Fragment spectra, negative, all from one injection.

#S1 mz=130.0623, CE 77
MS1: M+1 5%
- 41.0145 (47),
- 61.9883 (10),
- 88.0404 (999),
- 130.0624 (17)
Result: Likely formula C4H9N3O2 ([M-H]-, ion C4H8N3O2-). Class: Carboxylic acids and derivatives. Confidence 0.99. tR 6.4 min.
Chance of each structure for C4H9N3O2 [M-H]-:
0.42 Creatine, CN(CC(=O)O)C(=N)N
0.08 2-carbamimidamidopropanoic acid, CC(NC(=N)N)C(=O)O
0.50 not listed
Fragment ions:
130.0624 = precursor
88.0404 = C3H6NO2-

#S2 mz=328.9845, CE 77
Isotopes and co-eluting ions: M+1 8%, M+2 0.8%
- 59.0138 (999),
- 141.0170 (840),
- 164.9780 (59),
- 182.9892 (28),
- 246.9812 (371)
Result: Not annotated. tR 6.6 min.

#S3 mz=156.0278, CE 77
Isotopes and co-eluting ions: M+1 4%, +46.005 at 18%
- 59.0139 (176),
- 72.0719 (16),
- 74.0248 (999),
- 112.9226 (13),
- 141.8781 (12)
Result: Ion formula C4H7NNaO4-; adduct and structure open. Another ion of the same compound would help confirm this. Confidence 0.92. tR 6.6 min.
Fragment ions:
74.0248 = C2H4NO2-
59.0139 = C2H3O2-

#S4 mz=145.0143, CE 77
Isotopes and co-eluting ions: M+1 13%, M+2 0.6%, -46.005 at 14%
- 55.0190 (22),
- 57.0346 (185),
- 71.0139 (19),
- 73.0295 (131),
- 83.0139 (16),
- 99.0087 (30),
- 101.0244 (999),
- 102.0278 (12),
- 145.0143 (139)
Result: Ion formula C5H5O5-; adduct and structure open. Confidence 1.00. tR 6.7 min.
Fragment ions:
145.0143 = precursor
101.0244 = C4H5O3-
73.0295 = C3H5O2-
57.0346 = C3H5O-

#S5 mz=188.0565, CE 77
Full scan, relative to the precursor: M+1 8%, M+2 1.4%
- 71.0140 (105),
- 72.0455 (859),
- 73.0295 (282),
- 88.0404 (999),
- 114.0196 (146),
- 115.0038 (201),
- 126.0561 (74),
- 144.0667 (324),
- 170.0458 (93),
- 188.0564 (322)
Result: Ion formula C7H10NO5-; adduct and structure open. Confidence 1.00. tR 6.8 min.
Fragment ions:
188.0564 = precursor
170.0458 = C7H8NO4-
144.0667 = C6H10NO3-
126.0561 = C6H8NO2-
115.0038 = C4H3O4-
114.0196 = C4H4NO3-
88.0404 = C3H6NO2-
73.0295 = C3H5O2-
72.0455 = C3H6NO-
71.0140 = C3H3O2-

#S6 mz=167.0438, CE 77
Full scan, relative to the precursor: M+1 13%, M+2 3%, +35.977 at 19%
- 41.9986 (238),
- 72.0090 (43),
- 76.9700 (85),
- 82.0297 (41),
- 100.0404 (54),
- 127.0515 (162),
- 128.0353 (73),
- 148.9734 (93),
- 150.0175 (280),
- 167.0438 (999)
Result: Likely formula C5H10N2O3 ([M+Na-2H]-, ion C5H8N2NaO3-). Another ion of the same compound would help confirm this. Confidence 0.92. tR 6.8 min.
Fragment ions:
167.0438 = precursor
150.0175 = C5H5NNaO3-
128.0353 = C5H6NO3-
127.0515 = C5H7N2O2-
100.0404 = C4H6NO2-
82.0297 = C4H4NO-
72.0090 = C2H2NO2-
41.9986 = CNO-

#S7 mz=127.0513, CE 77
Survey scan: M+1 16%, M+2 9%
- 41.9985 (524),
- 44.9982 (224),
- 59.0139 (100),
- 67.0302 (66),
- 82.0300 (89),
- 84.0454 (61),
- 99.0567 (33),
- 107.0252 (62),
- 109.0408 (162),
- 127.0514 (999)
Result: Ion formula C5H7N2O2-; adduct and structure open. Confidence 0.99. tR 6.8 min.
Fragment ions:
127.0514 = precursor
109.0408 = C5H5N2O-
99.0567 = C4H7N2O-
84.0454 = C4H6NO-
82.0300 = C4H4NO-
67.0302 = C3H3N2-
59.0139 = C2H3O2-
44.9982 = CHO2-
41.9985 = CNO-

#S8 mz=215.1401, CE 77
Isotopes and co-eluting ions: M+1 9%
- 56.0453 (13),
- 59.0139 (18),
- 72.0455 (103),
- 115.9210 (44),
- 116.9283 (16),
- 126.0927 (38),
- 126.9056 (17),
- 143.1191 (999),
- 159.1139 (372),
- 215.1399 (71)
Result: Likely formula C10H20N2O3 ([M-H]-, ion C10H19N2O3-). Confidence 0.97. tR 6.8 min.
Fragment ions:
215.1399 = precursor
159.1139 = C7H15N2O2-
143.1191 = C7H15N2O-
72.0455 = C3H6NO-

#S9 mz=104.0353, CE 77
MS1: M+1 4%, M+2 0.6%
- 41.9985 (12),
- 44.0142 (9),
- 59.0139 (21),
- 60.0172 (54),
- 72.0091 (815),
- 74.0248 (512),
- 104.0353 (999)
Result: Ion formula C3H6NO3-; adduct and structure open. Confidence 1.00. tR 6.9 min.
Fragment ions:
104.0353 = precursor
74.0248 = C2H4NO2-
72.0091 = C2H2NO2-

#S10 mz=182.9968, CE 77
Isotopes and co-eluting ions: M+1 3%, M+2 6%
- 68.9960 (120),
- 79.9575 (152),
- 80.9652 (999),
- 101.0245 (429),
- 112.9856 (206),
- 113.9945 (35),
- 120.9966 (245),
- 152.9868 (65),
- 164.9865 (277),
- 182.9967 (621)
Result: Likely formula C4H8O6S ([M-H]-, ion C4H7O6S-). Confidence 0.99. tR 6.9 min.
Chance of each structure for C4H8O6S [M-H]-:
0.09 O=C(O)CCC(O)S(=O)(=O)O (in silico)
0.07 O=C(O)CC(CO)S(=O)(=O)O (in silico)
0.05 2-hydroxy-4-sulfobutanoic acid, O=C(O)C(O)CCS(=O)(=O)O
0.79 not listed
Fragment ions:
182.9967 = precursor
164.9865 = C4H5O5S-
152.9868 = C3H5O5S-
120.9966 = C3H5O3S-
101.0245 = C4H5O3-
80.9652 = HO3S-

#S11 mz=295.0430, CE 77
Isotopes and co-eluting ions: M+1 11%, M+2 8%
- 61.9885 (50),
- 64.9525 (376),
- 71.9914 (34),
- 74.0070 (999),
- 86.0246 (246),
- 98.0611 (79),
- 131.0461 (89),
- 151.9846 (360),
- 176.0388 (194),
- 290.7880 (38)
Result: Likely formula C9H16N2O5S2 ([M-H]-, ion C9H15N2O5S2-). Class: Carboxylic acids and derivatives. Confidence 0.99. tR 6.9 min.
Chance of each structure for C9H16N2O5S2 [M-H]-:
0.15 CCC(=O)NC(CSSCC(N)C(=O)O)C(=O)O (in silico)
0.06 CC(=O)COC(=O)C(N)CSSCC(N)C(=O)O
0.79 not listed
Fragment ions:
176.0388 = C6H10NO3S-
151.9846 = C3H6NO2S2-
131.0461 = C4H7N2O3-
98.0611 = C5H8NO-
86.0246 = C3H4NO2-
74.0070 = C2H4NS-
64.9525 = HS2-

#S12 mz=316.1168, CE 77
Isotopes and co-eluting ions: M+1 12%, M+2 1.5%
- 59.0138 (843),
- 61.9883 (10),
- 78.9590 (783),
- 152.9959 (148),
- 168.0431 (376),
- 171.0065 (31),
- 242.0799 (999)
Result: C8H20NO6P, seen as [M+CH3COO]-; assigned to Glycero-3-phosphocholine, C[N+](C)(C)CCOP(=O)([O-])OCC(O)CO. Confidence 0.99. tR 7.0 min.
Chance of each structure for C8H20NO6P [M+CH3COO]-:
0.99 Glycero-3-phosphocholine, C[N+](C)(C)CCOP(=O)([O-])OCC(O)CO
0.01 not listed
Fragment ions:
242.0799 = C7H17NO6P- (*[N+](C)(C)CCOP(=O)([O-])OCC(O)CO)
168.0431 = C4H11NO4P-
152.9959 = C3H6O5P- glycerophosphate minus water
78.9590 = O3P- metaphosphate
59.0138 = C2H3O2-

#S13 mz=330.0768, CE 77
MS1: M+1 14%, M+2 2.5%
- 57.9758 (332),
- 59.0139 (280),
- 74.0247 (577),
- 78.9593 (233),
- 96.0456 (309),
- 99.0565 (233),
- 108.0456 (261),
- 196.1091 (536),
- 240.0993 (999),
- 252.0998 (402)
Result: Ion formula C12H16N3O6S-; adduct and structure open. Confidence 0.99. tR 7.0 min.
Fragment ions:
252.0998 = C11H14N3O4-
240.0993 = C10H14N3O4-
196.1091 = C9H14N3O2-
108.0456 = C6H6NO-
99.0565 = C4H7N2O-
96.0456 = C5H6NO-
74.0247 = C2H4NO2-
59.0139 = C2H3O2-
57.9758 = CNS-

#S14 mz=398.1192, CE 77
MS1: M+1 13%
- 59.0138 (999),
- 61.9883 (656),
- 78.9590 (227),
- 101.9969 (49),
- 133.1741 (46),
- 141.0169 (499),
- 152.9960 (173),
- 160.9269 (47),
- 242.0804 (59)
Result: No annotation. tR 7.0 min.

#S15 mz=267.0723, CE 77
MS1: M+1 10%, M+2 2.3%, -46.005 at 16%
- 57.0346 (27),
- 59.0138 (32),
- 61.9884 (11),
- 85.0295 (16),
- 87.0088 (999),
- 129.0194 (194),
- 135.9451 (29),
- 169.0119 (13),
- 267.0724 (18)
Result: Ion formula C9H15O9-; adduct and structure open. Confidence 1.00. tR 7.1 min.
Fragment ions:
267.0724 = precursor
129.0194 = C5H5O4-
87.0088 = C3H3O3-

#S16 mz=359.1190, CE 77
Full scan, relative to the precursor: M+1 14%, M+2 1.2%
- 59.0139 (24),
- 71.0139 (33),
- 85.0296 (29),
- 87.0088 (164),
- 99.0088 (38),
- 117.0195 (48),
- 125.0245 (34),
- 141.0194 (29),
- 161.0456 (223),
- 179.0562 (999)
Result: Ion formula C12H23O12-; adduct and structure open. Class: Organooxygen compounds. Confidence 0.99. tR 7.1 min.
Fragment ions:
179.0562 = C6H11O6-
161.0456 = C6H9O5-
117.0195 = C4H5O4-
87.0088 = C3H3O3-

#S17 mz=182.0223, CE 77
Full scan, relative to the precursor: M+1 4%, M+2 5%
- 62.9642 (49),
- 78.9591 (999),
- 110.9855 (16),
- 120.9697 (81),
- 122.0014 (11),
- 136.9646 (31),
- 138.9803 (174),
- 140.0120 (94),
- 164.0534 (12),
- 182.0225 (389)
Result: Likely formula C4H10NO5P ([M-H]-, ion C4H9NO5P-). Confidence 0.99. tR 7.1 min.
Chance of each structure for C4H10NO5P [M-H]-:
0.43 2-aminoethyl 2-oxoethyl hydrogen phosphate, NCCOP(=O)(O)OCC=O
0.09 CC(=O)OP(=O)(O)OCCN (in silico)
0.48 not listed
Fragment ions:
182.0225 = precursor
140.0120 = C2H7NO4P-
138.9803 = C2H4O5P-
120.9697 = C2H2O4P-
78.9591 = O3P-

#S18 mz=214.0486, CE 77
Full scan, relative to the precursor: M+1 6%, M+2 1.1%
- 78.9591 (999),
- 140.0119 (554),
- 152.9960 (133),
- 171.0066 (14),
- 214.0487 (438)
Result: Ion formula C5H13NO6P-; adduct and structure open. Class: Glycerophospholipids. Confidence 1.00. tR 7.1 min.
Fragment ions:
214.0487 = precursor
152.9960 = C3H6O5P-
140.0119 = C2H7NO4P-
78.9591 = O3P-

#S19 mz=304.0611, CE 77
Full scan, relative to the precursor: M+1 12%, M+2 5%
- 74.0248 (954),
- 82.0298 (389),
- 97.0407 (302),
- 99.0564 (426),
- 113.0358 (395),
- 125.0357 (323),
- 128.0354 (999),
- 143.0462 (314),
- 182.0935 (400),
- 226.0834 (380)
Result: Ion formula C10H14N3O6S-; adduct and structure open. Confidence 0.99. tR 7.2 min.
Fragment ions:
226.0834 = C9H12N3O4-
182.0935 = C8H12N3O2-
143.0462 = C5H7N2O3-
128.0354 = C5H6NO3-
125.0357 = C5H5N2O2-
113.0358 = C4H5N2O2-
99.0564 = C4H7N2O-
97.0407 = C4H5N2O-
82.0298 = C4H4NO-
74.0248 = C2H4NO2-

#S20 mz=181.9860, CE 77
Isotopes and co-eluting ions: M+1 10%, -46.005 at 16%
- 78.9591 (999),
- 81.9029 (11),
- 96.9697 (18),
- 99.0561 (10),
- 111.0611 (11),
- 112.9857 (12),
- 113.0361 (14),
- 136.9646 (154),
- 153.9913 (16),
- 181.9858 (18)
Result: Ion formula C3H5NO6P-; adduct and structure open. Confidence 0.99. tR 7.2 min.
Fragment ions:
181.9858 = precursor
136.9646 = C2H2O5P-
78.9591 = O3P-

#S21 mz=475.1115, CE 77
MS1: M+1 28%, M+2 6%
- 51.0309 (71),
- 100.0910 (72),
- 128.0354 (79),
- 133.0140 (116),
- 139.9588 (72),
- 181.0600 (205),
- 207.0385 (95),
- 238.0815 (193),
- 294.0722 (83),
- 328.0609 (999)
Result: Unknown. tR 7.2 min.

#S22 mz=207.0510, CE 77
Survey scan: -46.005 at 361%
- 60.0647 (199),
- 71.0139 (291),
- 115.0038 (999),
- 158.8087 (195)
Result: Ion formula C7H11O7-; adduct and structure open. Confidence 0.99. tR 7.2 min.
Fragment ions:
115.0038 = C4H3O4-
71.0139 = C3H3O2-

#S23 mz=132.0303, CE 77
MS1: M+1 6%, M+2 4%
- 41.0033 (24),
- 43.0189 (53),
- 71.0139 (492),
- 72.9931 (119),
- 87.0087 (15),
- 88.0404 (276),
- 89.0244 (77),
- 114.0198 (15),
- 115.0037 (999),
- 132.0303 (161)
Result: Ion formula C4H6NO4-; adduct and structure open. Confidence 1.00. tR 7.2 min.
Fragment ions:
132.0303 = precursor
115.0037 = C4H3O4-
89.0244 = C3H5O3-
88.0404 = C3H6NO2-
72.9931 = C2HO3-
71.0139 = C3H3O2-
43.0189 = C2H3O-

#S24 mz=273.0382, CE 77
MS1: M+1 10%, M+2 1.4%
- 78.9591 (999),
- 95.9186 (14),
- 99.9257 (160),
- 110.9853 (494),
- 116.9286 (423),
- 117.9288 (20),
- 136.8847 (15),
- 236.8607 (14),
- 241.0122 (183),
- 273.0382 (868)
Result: Likely formula C7H15O9P ([M-H]-, ion C7H14O9P-). Confidence 0.99. tR 7.3 min.
Chance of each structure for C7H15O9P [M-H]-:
0.39 COP(=O)(O)OC1C(O)C(O)C(O)C(O)C1O
0.19 COP(=O)(O)OC1OC(CO)C(O)C(O)C1O
0.04 COP(=O)(O)OCC1OC(O)C(O)C(O)C1O
0.38 not listed
Fragment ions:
273.0382 = precursor
241.0122 = C6H10O8P-
110.9853 = CH4O4P-
78.9591 = O3P-

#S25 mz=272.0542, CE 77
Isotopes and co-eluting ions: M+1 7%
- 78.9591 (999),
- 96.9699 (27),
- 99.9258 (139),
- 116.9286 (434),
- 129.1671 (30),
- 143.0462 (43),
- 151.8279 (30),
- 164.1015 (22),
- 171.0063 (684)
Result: Likely formula C7H16NO8P ([M-H]-, ion C7H15NO8P-). Confidence 0.96. tR 7.4 min.
Fragment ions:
171.0063 = C3H8O6P-
78.9591 = O3P-

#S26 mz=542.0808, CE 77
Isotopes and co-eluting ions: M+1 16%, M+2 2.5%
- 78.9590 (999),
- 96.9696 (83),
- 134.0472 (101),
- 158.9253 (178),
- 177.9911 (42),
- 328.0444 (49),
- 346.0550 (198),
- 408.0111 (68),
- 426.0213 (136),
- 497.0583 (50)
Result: Likely formula C14H23N7O12P2 ([M-H]-, ion C14H22N7O12P2-). Confidence 0.91. tR 7.4 min.
Fragment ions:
497.0583 = C13H19N6O11P2-
177.9911 = C4H5NO5P-
134.0472 = C5H4N5-
96.9696 = H2O4P-
78.9590 = O3P-

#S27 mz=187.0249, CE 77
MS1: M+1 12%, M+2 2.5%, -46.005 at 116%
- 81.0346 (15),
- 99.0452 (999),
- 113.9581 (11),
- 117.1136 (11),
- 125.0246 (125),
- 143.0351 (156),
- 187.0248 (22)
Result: Ion formula C7H7O6-; adduct and structure open. Confidence 1.00. tR 7.7 min.
Fragment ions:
187.0248 = precursor
143.0351 = C6H7O4-
125.0246 = C6H5O3-
99.0452 = C5H7O2-

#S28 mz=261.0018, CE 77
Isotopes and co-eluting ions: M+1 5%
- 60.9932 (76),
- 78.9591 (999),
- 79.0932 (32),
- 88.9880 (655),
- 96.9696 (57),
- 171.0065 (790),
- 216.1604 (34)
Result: Best ion formula, uncertain: C5H10O10P-. Confidence 0.53. tR 7.7 min.
Fragment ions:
171.0065 = C3H8O6P-
96.9696 = H2O4P-
88.9880 = C2HO4-
78.9591 = O3P-
60.9932 = CHO3-

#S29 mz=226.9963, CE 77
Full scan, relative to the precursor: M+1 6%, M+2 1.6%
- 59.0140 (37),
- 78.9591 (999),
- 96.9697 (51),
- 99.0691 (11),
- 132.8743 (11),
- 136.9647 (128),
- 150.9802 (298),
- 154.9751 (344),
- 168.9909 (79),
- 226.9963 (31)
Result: Likely formula C5H9O8P ([M-H]-, ion C5H8O8P-). Confidence 0.99. tR 7.7 min.
Fragment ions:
226.9963 = precursor
168.9909 = C3H6O6P-
154.9751 = C2H4O6P-
150.9802 = C3H4O5P-
136.9647 = C2H2O5P-
96.9697 = H2O4P-
78.9591 = O3P-

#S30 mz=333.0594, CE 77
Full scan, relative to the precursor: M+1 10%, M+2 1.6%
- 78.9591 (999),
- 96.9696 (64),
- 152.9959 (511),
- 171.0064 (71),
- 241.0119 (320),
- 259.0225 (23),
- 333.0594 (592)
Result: Ion formula C9H18O11P-; adduct and structure open. Confidence 1.00. tR 7.7 min.
Fragment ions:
333.0594 = precursor
241.0119 = C6H10O8P-
171.0064 = C3H8O6P-
152.9959 = C3H6O5P-
96.9696 = H2O4P-
78.9591 = O3P-

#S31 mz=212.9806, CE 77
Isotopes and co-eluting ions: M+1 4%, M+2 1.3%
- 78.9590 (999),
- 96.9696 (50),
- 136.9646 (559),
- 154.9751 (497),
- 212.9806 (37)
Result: Likely formula C4H7O8P ([M-H]-, ion C4H6O8P-). Confidence 1.00. tR 7.8 min.
Chance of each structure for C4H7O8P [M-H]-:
0.49 2-[carboxymethoxy(hydroxy)phosphoryl]oxyacetic acid, O=C(O)COP(=O)(O)OCC(=O)O
0.22 [hydroxy-(2-hydroxyacetyl)oxyphosphoryl] 2-hydroxyacetate, O=C(CO)OP(=O)(O)OC(=O)CO
0.29 not listed
Fragment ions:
212.9806 = precursor
154.9751 = C2H4O6P-
136.9646 = C2H2O5P-
96.9696 = H2O4P-
78.9590 = O3P-

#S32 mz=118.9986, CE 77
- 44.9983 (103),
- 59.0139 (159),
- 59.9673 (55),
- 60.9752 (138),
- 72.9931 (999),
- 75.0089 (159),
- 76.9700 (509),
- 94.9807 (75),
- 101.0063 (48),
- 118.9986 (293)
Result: Ion formula C3H3O5-; adduct and structure open. Confidence 1.00. tR 7.9 min.
Fragment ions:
118.9986 = precursor
75.0089 = C2H3O3-
72.9931 = C2HO3-
44.9983 = CHO2-

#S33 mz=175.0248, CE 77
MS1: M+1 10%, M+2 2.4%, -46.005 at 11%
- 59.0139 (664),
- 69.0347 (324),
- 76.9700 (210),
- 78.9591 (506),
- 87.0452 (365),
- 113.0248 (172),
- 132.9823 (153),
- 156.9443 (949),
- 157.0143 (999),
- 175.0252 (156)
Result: Ion formula C6H7O6-; adduct and structure open. Confidence 1.00. tR 7.9 min.
Fragment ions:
175.0252 = precursor
157.0143 = C6H5O5-
113.0248 = C5H5O3-
87.0452 = C4H7O2-
69.0347 = C4H5O-
59.0139 = C2H3O2-

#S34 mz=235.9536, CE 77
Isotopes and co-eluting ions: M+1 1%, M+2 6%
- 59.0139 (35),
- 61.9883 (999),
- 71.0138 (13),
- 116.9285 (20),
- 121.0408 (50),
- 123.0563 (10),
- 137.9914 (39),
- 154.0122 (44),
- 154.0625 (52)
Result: Unassigned. tR 8.0 min.

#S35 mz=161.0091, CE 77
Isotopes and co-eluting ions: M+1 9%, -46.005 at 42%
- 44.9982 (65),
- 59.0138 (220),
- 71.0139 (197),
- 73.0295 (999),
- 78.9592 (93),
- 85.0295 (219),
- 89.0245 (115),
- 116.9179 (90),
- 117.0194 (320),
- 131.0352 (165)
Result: Ion formula C5H5O6-; adduct and structure open. Confidence 1.00. tR 8.1 min.
Fragment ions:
117.0194 = C4H5O4-
89.0245 = C3H5O3-
73.0295 = C3H5O2-
71.0139 = C3H3O2-
59.0138 = C2H3O2-
44.9982 = CHO2-

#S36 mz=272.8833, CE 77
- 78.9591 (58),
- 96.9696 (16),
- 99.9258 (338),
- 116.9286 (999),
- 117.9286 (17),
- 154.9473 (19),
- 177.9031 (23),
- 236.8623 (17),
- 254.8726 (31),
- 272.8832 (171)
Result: Not annotated. tR 8.1 min.

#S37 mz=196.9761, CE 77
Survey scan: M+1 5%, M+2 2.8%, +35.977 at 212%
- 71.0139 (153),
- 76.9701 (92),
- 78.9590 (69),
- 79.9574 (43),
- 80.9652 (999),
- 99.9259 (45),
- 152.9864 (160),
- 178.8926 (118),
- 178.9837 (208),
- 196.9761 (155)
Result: Likely formula C4H6O7S ([M-H]-, ion C4H5O7S-). Confidence 1.00. tR 8.1 min.
Chance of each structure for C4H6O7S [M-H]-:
0.38 Sulfosuccinic acid, O=C(O)CC(C(=O)O)S(=O)(=O)O
0.09 2-(sulfomethyl)propanedioic acid, O=C(O)C(CS(=O)(=O)O)C(=O)O
0.03 2-hydroxy-3-oxo-2-sulfobutanoic acid, CC(=O)C(O)(C(=O)O)S(=O)(=O)O
0.50 not listed
Fragment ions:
196.9761 = precursor
152.9864 = C3H5O5S-
80.9652 = HO3S-
76.9701 = CHO2S-
71.0139 = C3H3O2-

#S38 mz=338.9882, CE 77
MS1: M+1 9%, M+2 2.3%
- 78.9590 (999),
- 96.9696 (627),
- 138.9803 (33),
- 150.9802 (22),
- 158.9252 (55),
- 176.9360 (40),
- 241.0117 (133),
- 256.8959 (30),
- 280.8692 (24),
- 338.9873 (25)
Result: Likely formula C6H14O12P2 ([M-H]-, ion C6H13O12P2-). Class: Organooxygen compounds. Confidence 0.98. tR 8.5 min.
Chance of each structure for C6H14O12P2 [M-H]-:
0.30 Fosfructose, O=P(O)(O)OCC1OC(O)(COP(=O)(O)O)C(O)C1O
0.14 1,6-di-O-phosphono-fructose, O=C(COP(=O)(O)O)C(O)C(O)C(O)COP(=O)(O)O
0.13 Fructose 2,6-bisphosphate, O=P(O)(O)OCC1OC(CO)(OP(=O)(O)O)C(O)C1O
0.43 not listed
Fragment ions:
338.9873 = precursor
241.0117 = C6H10O8P-
96.9696 = H2O4P-
78.9590 = O3P-

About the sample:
Source: Mus musculus
MS platform: Thermo orbitrap exploris 240
Preparation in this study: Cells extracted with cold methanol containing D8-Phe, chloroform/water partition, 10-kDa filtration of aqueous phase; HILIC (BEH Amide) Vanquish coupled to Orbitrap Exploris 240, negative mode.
Material: differentiated brown adipocytes
Treatment: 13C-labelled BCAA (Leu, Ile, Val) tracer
Time: 6 h
Genotype: MBC knockout
Run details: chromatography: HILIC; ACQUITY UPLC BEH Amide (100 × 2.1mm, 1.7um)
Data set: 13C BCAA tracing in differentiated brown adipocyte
